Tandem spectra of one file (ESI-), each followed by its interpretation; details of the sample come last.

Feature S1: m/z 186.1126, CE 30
> 50 %	186.113 [C9H16NO3- (precursor)] 125.097 [C8H13O- (CH3NO2 lost)]
≤ 10 %	142.123 [C8H16NO- (CO2 lost)] 97.065 [C6H9O- (C3H7NO2 lost)] 169.086 [C9H13O3- (NH3 lost)] 126.100 116.071 [C5H10NO2- (C4H6O lost)] 168.102
ID: The ion is C9H16NO3-. Confidence 1.00. tR 2.9 min.

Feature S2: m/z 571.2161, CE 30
> 50 %	195.066 [C10H11O4-] 165.055 [C9H9O3-]
10–50 %	179.071 [C10H11O3-] 327.123 [C19H19O5-] 343.117 [C19H19O6-] 150.032 [C8H6O3-•] 164.047 [C9H8O3-•] 523.196 [C29H31O9- (CH4O2 lost)]
≤ 10 %	136.052 146.037 196.069 312.100 161.060 [C10H9O2-] 180.042 313.107 [C18H17O5-] 505.183 571.208 151.039 166.058 297.113 328.131
ID: Ion C30H35O11-, likely [M-H]- of C30H36O11; structure open. Confidence 0.99. tR 2.9 min.

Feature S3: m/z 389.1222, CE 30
> 50 %	165.055 [C9H9O3-] 193.050 [C10H9O4-] 341.101 [C19H17O6- (CH4O2 lost)] 195.065 [C10H11O4-]
10–50 %	389.122 [C20H21O8- (precursor)] 150.032 [C8H6O3-•] 134.037 [C8H6O2-•] 178.027 [C9H6O4-•] 282.089 [C17H14O4-•] 149.060 [C9H9O2-] 85.029
≤ 10 %	329.102 342.105 180.042 194.053 164.047 250.062 166.058 121.029 [C7H5O2-] 129.019 149.024 [C8H5O3-] 330.109 297.113 286.120 267.065 196.068 285.111 205.034
ID: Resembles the [M-H]- spectrum of 3-methoxy-4-[2-methoxy-4-(1,2,3-trihydroxypropyl)phenoxy]benzoic acid (COc1cc(C(=O)O)ccc1Oc1ccc(C(O)C(O)CO)cc1OC, m/z 363.1085); the precursor differs by +C2H2. So [M-H]- of C20H22O8. Reads as C2H2 more (two carbons and a double bond). The scaffold is a hypothesis. tR 2.9 min.

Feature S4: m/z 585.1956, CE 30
> 50 %	193.050 [C10H9O4-]
10–50 %	178.026 [C9H6O4-•] 165.055 [C9H9O3-] 149.060 [C9H9O2-]
≤ 10 %	134.037 195.065 [C10H11O4-] 194.053 150.031
ID: Ion C30H33O12-, likely [M-H]- of C30H34O12; structure open. Confidence 1.00. tR 2.9 min.
Structure candidates for C30H34O12 [M-H]-, most likely first: 0.16 COc1cc(C(O)C(CO)Oc2ccc(C(O)C(CO)Oc3ccc(C=CC(=O)O)cc3OC)cc2OC)ccc1O (in silico); 0.03 COc1cc(C=CC(=O)OCC(O)C(O)c2ccc(OC(CO)C(O)c3ccc(O)c(OC)c3)c(OC)c2)ccc1O (in silico); 0.81 none of these

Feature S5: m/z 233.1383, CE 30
> 50 %	233.138 [C11H21O5- (precursor)]
10–50 %	101.060 [C5H9O2-]
≤ 10 %	215.128 [C11H19O4- (H2O lost)] 201.112 [C10H17O4- (CH4O lost)] 171.102 [C9H15O3- (C2H6O2 lost)] 59.014 [C2H3O2-] 213.112 197.117 [C11H17O3- (2 H2O lost)] 157.123 [C9H17O2- (C2H4O3 lost)] 164.072 155.107 [C9H15O2- (C2H6O3 lost)] 185.117 [C10H17O3- (CH4O2 lost)] 190.086 216.131 137.024 102.063 143.107 [C8H15O2- (C3H6O3 lost)] 70.030 131.034 202.115 179.107 172.105
ID: Ion C11H21O5-, likely [M-H]- of C11H22O5; structure open. Confidence 0.99. tR 2.9 min.
Structure candidates for C11H22O5 [M-H]-, most likely first: 0.44 9,10,11-trihydroxyundecanoic acid, O=C(O)CCCCCCCC(O)C(O)CO; 0.56 none of these

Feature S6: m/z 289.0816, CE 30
> 50 %	245.092 [C13H13N2O3- (CO2 lost)] 203.082 [C11H11N2O2- (C3H2O3 lost)] 74.024 [C2H4NO2-]
10–50 %	116.035 [C4H6NO3-] 59.014 [C2H3O2-] 73.029 [C3H5O2-] 88.040 [C3H6NO2-] 85.029 [C4H5O2-] 150.056 [C8H8NO2-] 173.118 72.045 [C3H6NO-] 58.030 [C2H4NO-] 116.050 [C8H6N-] 172.134 115.003 [C4H3O4-] 271.108 98.025 [C4H4NO2-]
≤ 10 %	244.155 246.095 87.045 [C4H7O2-] 185.118 201.105 204.085 103.040 [C4H7O3-] 121.029 [C7H5O2-] 271.148 71.014 [C3H3O2-] 258.083
ID: Ion C14H13N2O5-, likely [M-H]- of C14H14N2O5; structure open. Confidence 0.99. tR 2.9 min.

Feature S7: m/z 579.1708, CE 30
> 50 %	245.092 [C13H13N2O3-]
10–50 %	203.082 [C11H11N2O2-] 116.035 [C4H6NO3-] 74.024 [C2H4NO2-]
≤ 10 %	246.095 201.103
ID: The ion is C28H27N4O10-. Confidence 0.95. tR 2.9 min.
Structure candidates for C14H14N2O5 [2M-H]-, most likely first: 0.30 Malonyltryptophan, O=C(O)CC(=O)NC(Cc1c[nH]c2ccccc12)C(=O)O; 0.70 none of these

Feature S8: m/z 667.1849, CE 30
> 50 %	667.184 [C30H35O17- (precursor)]
10–50 %	399.091 [C17H19O11-] 152.011 [C7H4O4-•] 329.065 [C17H13O7-]
≤ 10 %	267.086 [C13H15O6-] 253.070 [C12H13O6-] 149.060 [C9H9O2-] 108.021 400.095 179.034 [C9H7O4-] 153.018 [C7H5O4-] 109.029 [C6H5O2-] 314.043 330.068 134.037 245.092 113.024 [C5H5O3-] 337.077 163.039 285.061
ID: The ion is C30H35O17-. Confidence 0.98. tR 2.9 min.

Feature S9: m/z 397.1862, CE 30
> 50 %	397.186 [C21H25N4O4- (precursor)] 153.066 [C7H9N2O2-]
10–50 %	114.056 [C5H8NO2-] 353.197 [C20H25N4O2- (CO2 lost)] 282.124 [C16H16N3O2-]
≤ 10 %	224.140 [C11H18N3O2-] 125.035 [C5H5N2O2-] 130.066 [C9H8N-] 211.108 [C10H15N2O3-] 116.050 [C8H6N-] 354.200 152.059 137.024 [C7H5O3-] 154.070
ID: The ion is C21H25N4O4-. Class: Polypeptides. Confidence 1.00. tR 3.0 min.

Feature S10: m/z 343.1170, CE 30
> 50 %	325.107 [C19H17O5- (H2O lost)] 310.083 [C18H14O5-•] 295.096 [C18H15O4- (CH4O2 lost)]
10–50 %	294.088 [C18H14O4-•] 313.108 [C18H17O5- (CH2O lost)] 343.117 [C19H19O6- (precursor)] 280.073 [C17H12O4-•] 326.111 283.095 311.088 282.088 [C17H14O4-•]
≤ 10 %	165.055 [C9H9O3-] 203.058 296.100 241.086 [C15H13O3-] 293.081 [C18H13O4- (CH6O2 lost)] 173.092 158.037 150.031 88.040 207.065 [C11H11O4-] 298.082 281.079 59.014 [C2H3O2-] 253.086 [C16H13O3- (C3H6O3 lost)] 292.072 238.063 309.075 [C18H13O5- (CH6O lost)]
ID: The ion is C19H19O6-. Confidence 1.00. tR 3.0 min.

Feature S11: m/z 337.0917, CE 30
> 50 %	293.102 [C15H17O6- (CO2 lost)] 174.068 [C11H10O2-•]
10–50 %	219.065 [C12H11O4-] 175.075 [C11H11O2-] 337.091 [C16H17O8- (precursor)] 173.060 [C11H9O2-] 160.052 [C10H8O2-•] 186.068 [C12H10O2-•] 294.105
≤ 10 %	218.057 85.029 [C4H5O2-] 204.079 219.101 [C13H15O3-] 191.019 [C6H7O7-] 158.037 201.091 [C13H13O2-] 159.044 [C10H7O2-] 234.089 204.042 100.933 220.069 143.050
ID: Ion C16H17O8-, likely [M-H]- of C16H18O8; structure open. Confidence 0.98. tR 3.0 min.

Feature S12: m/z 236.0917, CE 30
> 50 %	88.040 [C3H6NO2-]
10–50 %	236.092 [C12H14NO4- (precursor)] 91.055 [C7H7-] 147.045 [C9H7O2- (C3H7NO2 lost)]
≤ 10 %	164.071 [C9H10NO2- (C3H4O2 lost)] 89.043 121.029 [C7H5O2-] 73.029
ID: The ion is C12H14NO4-. Class: Carboxylic acids and derivatives. Confidence 1.00. tR 3.0 min.

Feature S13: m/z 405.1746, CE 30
> 50 %	405.175 [C18H29O10- (precursor)]
10–50 %	271.154 [C14H23O5-] 165.055 [C9H9O3-] 239.128 [C13H19O4-] 251.128 [C14H19O4-] 195.066 [C10H11O4-] 285.039 253.144 [C14H21O4-] 221.118 [C13H17O3-] 361.185 [C17H29O8- (CO2 lost)] 281.138 [C15H21O5-] 387.164 [C18H27O9- (H2O lost)] 265.143 [C15H21O4-] 299.149 [C15H23O6-] 289.143 [C17H21O4-] 357.133
≤ 10 %	150.032 [C8H6O3-•] 235.133 [C14H19O3-] 241.143 [C13H21O4-] 325.164 [C17H25O6- (CH4O4 lost)] 307.154 [C17H23O5- (CH6O5 lost)] 209.081 [C11H13O4-] 269.139 [C14H21O5-] 343.174 [C17H27O7- (CH2O3 lost)] 215.128 [C11H19O4-] 87.008 [C3H3O3-] 313.165 [C16H25O6- (C2H4O4 lost)] 137.024 [C7H5O3-]
ID: The ion is C18H29O10-. Confidence 0.97. tR 3.0 min.

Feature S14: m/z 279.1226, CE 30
> 50 %	139.076 [C8H11O2-]
10–50 %	205.123 [C13H17O2- (C2H2O3 lost)] 168.079 [C9H12O3-•] 187.112 [C13H15O- (C2H4O4 lost)] 57.034 [C3H5O-]
≤ 10 %	279.123 [C15H19O5- (precursor)] 137.060 [C8H9O2-] 124.052 140.079 109.066 [C7H9O-] 235.133 [C14H19O3- (CO2 lost)] 97.029 206.126
ID: Ion C15H19O5-, likely [M-H]- of C15H20O5; structure open. Confidence 1.00. tR 3.0 min.
Structure candidates for C15H20O5 [M-H]-, most likely first: 0.27 Phaseic acid, CC(C=CC1(O)C2(C)COC1(C)CC(=O)C2)=CC(=O)O; 0.04 CC(C=CC12OCC1(O)CC(=O)CC2(C)C)=CC(=O)O; 0.69 none of these

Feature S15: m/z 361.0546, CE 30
> 50 %	333.060 [C16H13O8- (CO lost)] 305.065 [C15H13O7- (C2O2 lost)] 208.000 152.011 [C7H4O4-•]
10–50 %	151.003 135.045 [C8H7O2-] 206.993 361.055 [C17H13O9- (precursor)] 313.107 271.113 241.107 180.006 178.998 59.014 [C2H3O2-] 290.042 [C14H10O7-•] 165.055 [C9H9O3-] 195.066 197.118 163.003 334.064 317.066 [C16H13O7- (CO2 lost)] 217.107 231.159
≤ 10 %	153.055 275.055 [C14H11O6- (C3H2O3 lost)] 289.071 [C15H13O6- (C2O3 lost)] 302.041 138.032
ID: Ion formula probably C17H13O9-. Confidence 0.60. tR 3.0 min.

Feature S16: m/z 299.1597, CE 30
> 50 %	114.056 [C5H8NO2-]
10–50 %	299.159 [C14H23N2O5- (precursor)] 184.097 [C9H14NO3-] 166.087 [C9H12NO2-]
≤ 10 %	255.170 [C13H23N2O3- (CO2 lost)] 284.032 115.059
ID: Ion C14H23N2O5-, likely [M-H]- of C14H24N2O5; structure open. Class: Carboxylic acids and derivatives. Confidence 0.99. tR 3.0 min.

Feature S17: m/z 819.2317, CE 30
> 50 %	819.231 [C38H43O20- (precursor)] 152.011 [C7H4O4-•]
10–50 %	399.091 [C17H19O11-] 429.102 [C18H21O12-]
≤ 10 %	193.050 [C10H9O4-] 108.021 [C6H4O2-•] 153.018 [C7H5O4-] 179.034 [C9H7O4-] 91.028 593.148 [C27H29O15-] 592.140 195.065 [C10H11O4-] 109.029 [C6H5O2-] 417.102 [C17H21O12-] 245.092 181.050 [C9H9O4-] 134.037 177.019 [C9H5O4-] 163.040 [C9H7O3-] 400.094 622.151 165.055 [C9H9O3-] 178.026 285.060 [C12H13O8-] 133.029 161.024 623.154 447.113
ID: Ion C38H43O20-, likely [M-H]- of C38H44O20; structure open. Confidence 0.94. tR 3.0 min.
Structure candidates for C38H44O20 [M-H]-, most likely first: 0.08 COc1cc(C(O)C(CO)Oc2ccc(C=CC(=O)OCC3(O)COC(OC4C(Oc5ccc(O)c(C(=O)O)c5)OC(CO)C(O)C4O)C3O)cc2OC)ccc1O (in silico); 0.04 COc1cc(C=CC(=O)OCC2(O)COC(OC3C(Oc4ccc(O)c(C(=O)O)c4)OCC(O)C3O)C2O)ccc1OC(CO)C(O)c1cc(OC)c(O)c(OC)c1 (in silico); 0.88 none of these

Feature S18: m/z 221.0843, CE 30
> 50 %	133.069 [C6H13OS- (C3H4O3 lost)]
10–50 %	221.084 [C9H17O4S- (precursor)]
≤ 10 %	162.032 134.072 145.029
ID: Ion C9H17O4S-, likely [M-H]- of C9H18O4S; structure open. Confidence 0.98. tR 3.0 min.

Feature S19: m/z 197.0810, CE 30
> 50 %	197.081 [C10H13O4- (precursor)]
10–50 %	153.091 [C9H13O2- (CO2 lost)] 125.097 [C8H13O- (C2O3 lost)]
≤ 10 %	154.095 169.087
ID: Ion formula probably C10H13O4-. Confidence 0.66. tR 3.0 min.

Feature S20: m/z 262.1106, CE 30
> 50 %	133.069 [C6H13OS-]
≤ 10 %	201.112 [C10H17O4- (CH3NS lost)] 262.110 [C11H20NO4S- (precursor)] 134.072
ID: The ion is C11H20NO4S-. Class: Carboxylic acids and derivatives. Confidence 0.99. tR 3.0 min.

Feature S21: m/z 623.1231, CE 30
> 50 %	285.039 [C15H9O6-]
10–50 %	623.127 [C27H27O17- (precursor)]
≤ 10 %	286.043 417.102 [C17H21O12-] 337.076 [C12H17O11-] 152.011
ID: Ion C27H27O17-, likely [M-H]- of C27H28O17; structure open. Class: Flavonoids. Confidence 0.98. tR 3.0 min.

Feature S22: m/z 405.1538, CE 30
> 50 %	165.055 [C9H9O3-]
10–50 %	271.154 195.066 [C10H11O4-] 239.128 [C13H19O4-] 251.128 [C14H19O4-] 357.133 [C20H21O6- (CH4O2 lost)] 150.031 [C8H6O3-•] 285.039 253.144 [C14H21O4-] 209.081 [C11H13O4-] 281.138 [C15H21O5-] 221.117 [C13H17O3-] 299.150 387.166 361.185 289.143 [C17H21O4-] 265.143 [C15H21O4-] 342.108 235.133 [C14H19O3-]
≤ 10 %	194.057 149.024 [C8H5O3-] 241.143 [C13H21O4-] 180.042 87.009 [C3H3O3-] 215.127 [C11H19O4-] 164.047 59.014 [C2H3O2-] 269.138 [C14H21O5-]
ID: Ion C21H25O8-, likely [M-H]- of C21H26O8; structure open. Confidence 0.99. tR 3.0 min.
Structure candidates for C21H26O8 [M-H]-, most likely first: 0.49 COc1cc(C(O)C(CO)Oc2c(OC)cc(C=CCO)cc2OC)ccc1O; 0.51 none of these

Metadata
Organism or sample type: Medicago sativa (alfalfa silage)
Mass spectrometer: Thermo Orbitrap Exploris 120
Treatment: no inoculation (water spray control)
Method: negative mode
Material: alfalfa silage
Run details: factor: No inoculation; sample source: CK Silage; chromatography: Reversed phase; Phenomenex Kinetex HILIC (50 x 2.1 mm, 2.6 μm)
Dataset: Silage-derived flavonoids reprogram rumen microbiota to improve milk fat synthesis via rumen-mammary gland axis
